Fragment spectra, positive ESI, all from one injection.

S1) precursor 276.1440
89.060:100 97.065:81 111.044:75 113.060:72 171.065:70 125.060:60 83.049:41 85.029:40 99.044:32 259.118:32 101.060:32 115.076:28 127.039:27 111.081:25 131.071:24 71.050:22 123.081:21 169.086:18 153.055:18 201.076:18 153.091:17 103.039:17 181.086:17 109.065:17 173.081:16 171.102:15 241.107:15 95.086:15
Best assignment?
Ion formula C12H22NO6+; adduct and structure open. Estimated probability 1.00. Retention 2.8 min.
Peak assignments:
m/z 71.050 C4H7O+
m/z 83.049 C5H7O+ (loss of C7H15NO5)
m/z 85.029 C4H5O2+ (loss of C8H17NO4)
m/z 89.060 C4H9O2+ (loss of C8H13NO4)
m/z 95.086 C7H11+ (loss of C5H11NO6)
m/z 97.065 C6H9O+ (loss of C6H13NO5)
m/z 99.044 C5H7O2+ (loss of C7H15NO4)
m/z 101.060 C5H9O2+ (loss of C7H13NO4)
m/z 103.039 C4H7O3+ (loss of C8H15NO3)
m/z 109.065 C7H9O+ (loss of C5H13NO5)
m/z 111.044 C6H7O2+ (loss of C6H15NO4)
m/z 111.081 C7H11O+ (loss of C5H11NO5)
m/z 113.060 C6H9O2+ (loss of C6H13NO4)
m/z 115.076 C6H11O2+ (loss of C6H11NO4)
m/z 125.060 C7H9O2+ (loss of C5H13NO4)
m/z 127.039 C6H7O3+ (loss of C6H15NO3)
m/z 131.071 C6H11O3+ (loss of C6H11NO3)
m/z 153.091 C9H13O2+ (loss of C3H9NO4)
m/z 169.086 C9H13O3+ (loss of C3H9NO3)
m/z 171.065 C8H11O4+ (loss of C4H11NO2)
m/z 171.102 C9H15O3+ (loss of C3H7NO3)
m/z 173.081 C8H13O4+ (loss of C4H9NO2)
m/z 181.086 C10H13O3+ (loss of C2H9NO3)
m/z 201.076 C9H13O5+ (loss of C3H9NO)
m/z 241.107 C12H17O5+ (loss of H2O + NH3)
m/z 259.118 C12H19O6+ (loss of NH3)

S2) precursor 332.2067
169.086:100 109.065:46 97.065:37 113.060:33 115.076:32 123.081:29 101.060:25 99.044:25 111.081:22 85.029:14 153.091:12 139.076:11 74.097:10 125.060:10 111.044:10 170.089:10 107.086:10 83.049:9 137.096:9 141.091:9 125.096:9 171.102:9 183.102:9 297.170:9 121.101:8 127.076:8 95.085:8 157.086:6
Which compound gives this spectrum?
Ion formula C16H30NO6+; adduct and structure open. Estimated probability 0.93. Retention 2.9 min.
Peak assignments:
m/z 83.049 C5H7O+
m/z 85.029 C4H5O2+
m/z 95.085 C7H11+
m/z 97.065 C6H9O+
m/z 99.044 C5H7O2+
m/z 101.060 C5H9O2+
m/z 107.086 C8H11+
m/z 109.065 C7H9O+
m/z 111.044 C6H7O2+
m/z 111.081 C7H11O+
m/z 113.060 C6H9O2+
m/z 115.076 C6H11O2+
m/z 121.101 C9H13+
m/z 125.060 C7H9O2+
m/z 125.096 C8H13O+
m/z 127.076 C7H11O2+
m/z 137.096 C9H13O+ (loss of C7H17NO5)
m/z 139.076 C8H11O2+ (loss of C8H19NO4)
m/z 141.091 C8H13O2+ (loss of C8H17NO4)
m/z 153.091 C9H13O2+ (loss of C7H17NO4)
m/z 157.086 C8H13O3+ (loss of C8H17NO3)
m/z 169.086 C9H13O3+ (loss of C7H17NO3)
m/z 171.102 C9H15O3+ (loss of C7H15NO3)
m/z 183.102 C10H15O3+ (loss of C6H15NO3)
m/z 297.170 C16H25O5+ (loss of H2O + NH3)

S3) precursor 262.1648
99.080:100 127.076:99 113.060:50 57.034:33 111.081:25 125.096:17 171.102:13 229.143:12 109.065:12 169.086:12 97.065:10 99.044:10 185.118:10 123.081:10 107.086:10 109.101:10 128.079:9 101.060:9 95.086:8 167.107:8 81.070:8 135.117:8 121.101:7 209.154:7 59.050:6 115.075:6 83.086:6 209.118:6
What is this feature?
C12H24NO5+; most likely C12H20O5 as [M+NH4]+. No structure assigned. Estimated probability 0.94. Retention 3.1 min.
Peak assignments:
m/z 57.034 C3H5O+
m/z 59.050 C3H7O+
m/z 81.070 C6H9+ (loss of C6H15NO5)
m/z 83.086 C6H11+ (loss of C6H13NO5)
m/z 95.086 C7H11+ (loss of C5H13NO5)
m/z 97.065 C6H9O+ (loss of C6H15NO4)
m/z 99.044 C5H7O2+ (loss of C7H17NO3)
m/z 99.080 C6H11O+ (loss of C6H13NO4)
m/z 101.060 C5H9O2+ (loss of C7H15NO3)
m/z 107.086 C8H11+ (loss of C4H13NO5)
m/z 109.065 C7H9O+ (loss of C5H15NO4)
m/z 109.101 C8H13+ (loss of C4H11NO5)
m/z 111.081 C7H11O+ (loss of C5H13NO4)
m/z 113.060 C6H9O2+ (loss of C6H15NO3)
m/z 115.075 C6H11O2+ (loss of C6H13NO3)
m/z 121.101 C9H13+ (loss of C3H11NO5)
m/z 125.096 C8H13O+ (loss of C4H11NO4)
m/z 127.076 C7H11O2+ (loss of C5H13NO3)
m/z 135.117 C10H15+ (loss of C2H9NO5)
m/z 167.107 C10H15O2+ (loss of C2H9NO3)
m/z 169.086 C9H13O3+ (loss of C3H11NO2)
m/z 171.102 C9H15O3+ (loss of C3H9NO2)
m/z 185.118 C10H17O3+ (loss of C2H7NO2)
m/z 209.118 C12H17O3+ (loss of 2 H2O + NH3)

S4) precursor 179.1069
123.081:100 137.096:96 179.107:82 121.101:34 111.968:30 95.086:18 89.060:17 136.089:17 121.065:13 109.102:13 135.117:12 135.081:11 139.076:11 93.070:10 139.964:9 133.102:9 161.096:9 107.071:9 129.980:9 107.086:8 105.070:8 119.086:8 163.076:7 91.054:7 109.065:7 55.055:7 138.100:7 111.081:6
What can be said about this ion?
Ion formula C11H15O2+; adduct and structure open. Estimated probability 1.00. Retention 3.0 min.
Peak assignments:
m/z 55.055 C4H7+ (loss of C7H8O2)
m/z 91.054 C7H7+ (loss of C4H8O2)
m/z 93.070 C7H9+ (loss of C4H6O2)
m/z 95.086 C7H11+ (loss of C4H4O2)
m/z 105.070 C8H9+ (loss of C3H6O2)
m/z 107.086 C8H11+ (loss of C3H4O2)
m/z 109.065 C7H9O+ (loss of C4H6O)
m/z 109.102 C8H13+ (loss of C3H2O2)
m/z 111.081 C7H11O+ (loss of C4H4O)
m/z 119.086 C9H11+ (loss of C2H4O2)
m/z 121.065 C8H9O+ (loss of C3H6O)
m/z 121.101 C9H13+ (loss of C2H2O2)
m/z 133.102 C10H13+ (loss of CH2O2)
m/z 135.081 C9H11O+ (loss of C2H4O)
m/z 135.117 C10H15+ (loss of CO2)
m/z 136.089 C9H12O+•
m/z 137.096 C9H13O+ (loss of C2H2O)
m/z 139.076 C8H11O2+ (loss of C3H4)
m/z 161.096 C11H13O+ (loss of H2O)
m/z 163.076 C10H11O2+ (loss of CH4)
m/z 179.107 C11H15O2+ precursor

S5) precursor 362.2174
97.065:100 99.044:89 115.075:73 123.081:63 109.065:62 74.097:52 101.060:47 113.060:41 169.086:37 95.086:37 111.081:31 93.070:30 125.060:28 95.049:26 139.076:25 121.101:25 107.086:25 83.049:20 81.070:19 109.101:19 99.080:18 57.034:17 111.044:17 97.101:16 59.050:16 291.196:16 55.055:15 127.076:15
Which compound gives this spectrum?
Ion formula C17H32NO7+; adduct and structure open. Estimated probability 0.96. Retention 3.0 min.
Peak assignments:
m/z 55.055 C4H7+
m/z 57.034 C3H5O+
m/z 59.050 C3H7O+
m/z 81.070 C6H9+
m/z 83.049 C5H7O+
m/z 93.070 C7H9+
m/z 95.049 C6H7O+
m/z 95.086 C7H11+
m/z 97.065 C6H9O+
m/z 97.101 C7H13+
m/z 99.044 C5H7O2+
m/z 99.080 C6H11O+
m/z 101.060 C5H9O2+
m/z 107.086 C8H11+
m/z 109.065 C7H9O+
m/z 109.101 C8H13+
m/z 111.044 C6H7O2+
m/z 111.081 C7H11O+
m/z 113.060 C6H9O2+
m/z 115.075 C6H11O2+
m/z 121.101 C9H13+
m/z 125.060 C7H9O2+
m/z 127.076 C7H11O2+
m/z 139.076 C8H11O2+
m/z 169.086 C9H13O3+ (loss of C8H19NO4)

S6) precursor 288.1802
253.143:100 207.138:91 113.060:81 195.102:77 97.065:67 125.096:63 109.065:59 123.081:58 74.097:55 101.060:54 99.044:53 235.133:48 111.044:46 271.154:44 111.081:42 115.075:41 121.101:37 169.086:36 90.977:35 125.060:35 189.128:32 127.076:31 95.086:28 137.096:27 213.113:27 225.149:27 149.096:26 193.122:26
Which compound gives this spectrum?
Ion formula C14H26NO5+; adduct and structure open. Estimated probability 0.97. Retention 3.1 min.
Peak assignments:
m/z 95.086 C7H11+ (loss of C7H15NO5)
m/z 97.065 C6H9O+ (loss of C8H17NO4)
m/z 99.044 C5H7O2+ (loss of C9H19NO3)
m/z 101.060 C5H9O2+ (loss of C9H17NO3)
m/z 109.065 C7H9O+ (loss of C7H17NO4)
m/z 111.044 C6H7O2+ (loss of C8H19NO3)
m/z 111.081 C7H11O+ (loss of C7H15NO4)
m/z 113.060 C6H9O2+ (loss of C8H17NO3)
m/z 115.075 C6H11O2+ (loss of C8H15NO3)
m/z 121.101 C9H13+ (loss of C5H13NO5)
m/z 125.060 C7H9O2+ (loss of C7H17NO3)
m/z 125.096 C8H13O+ (loss of C6H13NO4)
m/z 127.076 C7H11O2+ (loss of C7H15NO3)
m/z 137.096 C9H13O+ (loss of C5H13NO4)
m/z 149.096 C10H13O+ (loss of C4H13NO4)
m/z 169.086 C9H13O3+ (loss of C5H13NO2)
m/z 189.128 C13H17O+ (loss of CH9NO4)
m/z 193.122 C12H17O2+ (loss of C2H9NO3)
m/z 195.102 C11H15O3+ (loss of C3H11NO2)
m/z 207.138 C13H19O2+ (loss of CH7NO3)
m/z 213.113 C11H17O4+ (loss of C3H9NO)
m/z 225.149 C13H21O3+ (loss of CH5NO2)
m/z 235.133 C14H19O3+ (loss of 2 H2O + NH3)
m/z 253.143 C14H21O4+ (loss of H2O + NH3)
m/z 271.154 C14H23O5+ (loss of NH3)

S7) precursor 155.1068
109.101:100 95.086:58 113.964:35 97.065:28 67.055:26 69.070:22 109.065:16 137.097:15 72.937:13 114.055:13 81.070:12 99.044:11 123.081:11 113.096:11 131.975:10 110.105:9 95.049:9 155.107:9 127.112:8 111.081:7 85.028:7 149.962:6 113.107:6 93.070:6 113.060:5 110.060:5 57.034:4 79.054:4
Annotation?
C9H15O2+; most likely C9H14O2 as [M+H]+. No structure assigned. Estimated probability 0.97. Retention 3.0 min.
Peak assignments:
m/z 57.034 C3H5O+ (loss of C6H10O)
m/z 67.055 C5H7+ (loss of C4H8O2)
m/z 69.070 C5H9+ (loss of C4H6O2)
m/z 79.054 C6H7+ (loss of C3H8O2)
m/z 81.070 C6H9+ (loss of C3H6O2)
m/z 85.028 C4H5O2+ (loss of C5H10)
m/z 93.070 C7H9+ (loss of C2H6O2)
m/z 95.049 C6H7O+ (loss of C3H8O)
m/z 95.086 C7H11+ (loss of C2H4O2)
m/z 97.065 C6H9O+ (loss of C3H6O)
m/z 99.044 C5H7O2+ (loss of C4H8)
m/z 109.065 C7H9O+ (loss of C2H6O)
m/z 109.101 C8H13+ (loss of CH2O2)
m/z 111.081 C7H11O+ (loss of C2H4O)
m/z 113.060 C6H9O2+ (loss of C3H6)
m/z 113.096 C7H13O+ (loss of C2H2O)
m/z 127.112 C8H15O+ (loss of CO)
m/z 137.097 C9H13O+ (loss of H2O)
m/z 155.107 C9H15O2+ precursor

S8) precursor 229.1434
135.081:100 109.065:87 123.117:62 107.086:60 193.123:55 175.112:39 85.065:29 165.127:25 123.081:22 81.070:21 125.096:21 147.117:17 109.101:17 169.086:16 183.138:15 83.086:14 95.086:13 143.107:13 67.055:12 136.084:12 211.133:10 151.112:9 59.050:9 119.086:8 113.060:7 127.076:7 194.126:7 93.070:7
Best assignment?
Ion formula C12H21O4+; adduct and structure open. Estimated probability 1.00. Retention 3.0 min.
Peak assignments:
m/z 59.050 C3H7O+ (loss of C9H14O3)
m/z 67.055 C5H7+ (loss of C7H14O4)
m/z 81.070 C6H9+ (loss of C6H12O4)
m/z 83.086 C6H11+ (loss of C6H10O4)
m/z 85.065 C5H9O+ (loss of C7H12O3)
m/z 93.070 C7H9+ (loss of C5H12O4)
m/z 95.086 C7H11+ (loss of C5H10O4)
m/z 107.086 C8H11+ (loss of C4H10O4)
m/z 109.065 C7H9O+ (loss of C5H12O3)
m/z 109.101 C8H13+ (loss of C4H8O4)
m/z 113.060 C6H9O2+ (loss of C6H12O2)
m/z 119.086 C9H11+ (loss of C3H10O4)
m/z 123.117 C9H15+ (loss of C3H6O4)
m/z 125.096 C8H13O+ (loss of C4H8O3)
m/z 127.076 C7H11O2+ (loss of C5H10O2)
m/z 135.081 C9H11O+ (loss of C3H10O3)
m/z 143.107 C8H15O2+ (loss of C4H6O2)
m/z 147.117 C11H15+ (loss of CH6O4)
m/z 151.112 C10H15O+ (loss of C2H6O3)
m/z 165.127 C11H17O+ (loss of CH2O2 + H2O)
m/z 169.086 C9H13O3+ (loss of C3H8O)
m/z 175.112 C12H15O+ (loss of 3 H2O)
m/z 183.138 C11H19O2+ (loss of CH2O2)
m/z 193.123 C12H17O2+ (loss of 2 H2O)
m/z 211.133 C12H19O3+ (loss of H2O)

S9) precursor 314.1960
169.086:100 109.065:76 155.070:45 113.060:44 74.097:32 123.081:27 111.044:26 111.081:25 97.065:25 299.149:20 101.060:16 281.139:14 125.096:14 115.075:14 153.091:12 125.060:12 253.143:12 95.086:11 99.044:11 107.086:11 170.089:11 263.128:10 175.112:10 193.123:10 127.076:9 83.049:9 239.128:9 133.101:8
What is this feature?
Ion formula C16H28NO5+; adduct and structure open. Estimated probability 0.94. Retention 3.0 min.
Peak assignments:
m/z 83.049 C5H7O+
m/z 95.086 C7H11+
m/z 97.065 C6H9O+
m/z 99.044 C5H7O2+
m/z 101.060 C5H9O2+
m/z 107.086 C8H11+
m/z 109.065 C7H9O+
m/z 111.044 C6H7O2+
m/z 111.081 C7H11O+
m/z 113.060 C6H9O2+
m/z 115.075 C6H11O2+ (loss of C10H17NO3)
m/z 125.060 C7H9O2+ (loss of C9H19NO3)
m/z 125.096 C8H13O+ (loss of C8H15NO4)
m/z 127.076 C7H11O2+ (loss of C9H17NO3)
m/z 133.101 C10H13+ (loss of C6H15NO5)
m/z 153.091 C9H13O2+ (loss of C7H15NO3)
m/z 155.070 C8H11O3+ (loss of C8H17NO2)
m/z 169.086 C9H13O3+ (loss of C7H15NO2)
m/z 193.123 C12H17O2+ (loss of C4H11NO3)
m/z 239.128 C13H19O4+ (loss of C3H9NO)
m/z 253.143 C14H21O4+ (loss of C2H7NO)

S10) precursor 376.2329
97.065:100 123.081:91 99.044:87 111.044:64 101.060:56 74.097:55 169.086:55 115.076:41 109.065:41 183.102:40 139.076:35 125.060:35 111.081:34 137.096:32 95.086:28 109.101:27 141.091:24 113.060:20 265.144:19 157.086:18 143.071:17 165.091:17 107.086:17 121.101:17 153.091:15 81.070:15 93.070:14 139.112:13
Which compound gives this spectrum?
Ion formula C18H34NO7+; adduct and structure open. Estimated probability 0.98. Retention 2.9 min.
Peak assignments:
m/z 81.070 C6H9+
m/z 93.070 C7H9+
m/z 95.086 C7H11+
m/z 97.065 C6H9O+
m/z 99.044 C5H7O2+
m/z 101.060 C5H9O2+
m/z 107.086 C8H11+
m/z 109.065 C7H9O+
m/z 109.101 C8H13+
m/z 111.044 C6H7O2+
m/z 111.081 C7H11O+
m/z 113.060 C6H9O2+
m/z 115.076 C6H11O2+
m/z 121.101 C9H13+
m/z 125.060 C7H9O2+
m/z 137.096 C9H13O+
m/z 139.076 C8H11O2+
m/z 139.112 C9H15O+
m/z 141.091 C8H13O2+
m/z 143.071 C7H11O3+
m/z 153.091 C9H13O2+
m/z 157.086 C8H13O3+
m/z 165.091 C10H13O2+
m/z 169.086 C9H13O3+
m/z 183.102 C10H15O3+ (loss of C8H19NO4)
m/z 265.144 C15H21O4+ (loss of C3H13NO3)

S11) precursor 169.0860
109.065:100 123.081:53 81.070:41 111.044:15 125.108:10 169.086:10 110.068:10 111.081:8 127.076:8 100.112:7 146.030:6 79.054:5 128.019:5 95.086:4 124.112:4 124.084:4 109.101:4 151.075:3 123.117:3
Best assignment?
Ion formula C9H13O3+; adduct and structure open. Estimated probability 1.00. Retention 2.9 min.
Peak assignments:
m/z 79.054 C6H7+ (loss of C3H6O3)
m/z 81.070 C6H9+ (loss of C3H4O3)
m/z 95.086 C7H11+ (loss of C2H2O3)
m/z 109.065 C7H9O+ (loss of C2H4O2)
m/z 111.044 C6H7O2+ (loss of C3H6O)
m/z 111.081 C7H11O+ (loss of C2H2O2)
m/z 127.076 C7H11O2+ (loss of C2H2O)
m/z 169.086 C9H13O3+ precursor

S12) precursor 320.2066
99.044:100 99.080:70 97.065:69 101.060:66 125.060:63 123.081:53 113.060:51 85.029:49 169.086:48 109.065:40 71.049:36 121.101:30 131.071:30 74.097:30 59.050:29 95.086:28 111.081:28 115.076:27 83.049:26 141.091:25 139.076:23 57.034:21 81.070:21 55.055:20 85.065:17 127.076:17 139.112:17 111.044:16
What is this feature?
Ion formula C15H30NO6+; adduct and structure open. Estimated probability 0.97. Retention 2.9 min.
Peak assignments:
m/z 55.055 C4H7+
m/z 57.034 C3H5O+
m/z 59.050 C3H7O+
m/z 71.049 C4H7O+
m/z 81.070 C6H9+
m/z 83.049 C5H7O+
m/z 85.029 C4H5O2+
m/z 85.065 C5H9O+
m/z 95.086 C7H11+
m/z 97.065 C6H9O+
m/z 99.044 C5H7O2+
m/z 99.080 C6H11O+
m/z 101.060 C5H9O2+
m/z 109.065 C7H9O+
m/z 111.044 C6H7O2+
m/z 111.081 C7H11O+
m/z 113.060 C6H9O2+
m/z 115.076 C6H11O2+
m/z 121.101 C9H13+ (loss of C6H17NO6)
m/z 125.060 C7H9O2+ (loss of C8H21NO4)
m/z 127.076 C7H11O2+ (loss of C8H19NO4)
m/z 131.071 C6H11O3+ (loss of C9H19NO3)
m/z 139.076 C8H11O2+ (loss of C7H19NO4)
m/z 139.112 C9H15O+ (loss of C6H15NO5)
m/z 141.091 C8H13O2+ (loss of C7H17NO4)
m/z 169.086 C9H13O3+ (loss of C6H17NO3)

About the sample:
Organism or sample type: Mus musculus
Mass spectrometer: Q Exactive
Preparation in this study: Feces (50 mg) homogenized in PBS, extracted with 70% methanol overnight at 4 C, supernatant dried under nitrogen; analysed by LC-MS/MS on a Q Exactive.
Sample metadata: material: feces; treatment: mono-colonized with Streptococcus mitis
Title: Mono-Colonized GF Reporter Mice
Keywords: Germ-free, Mouse
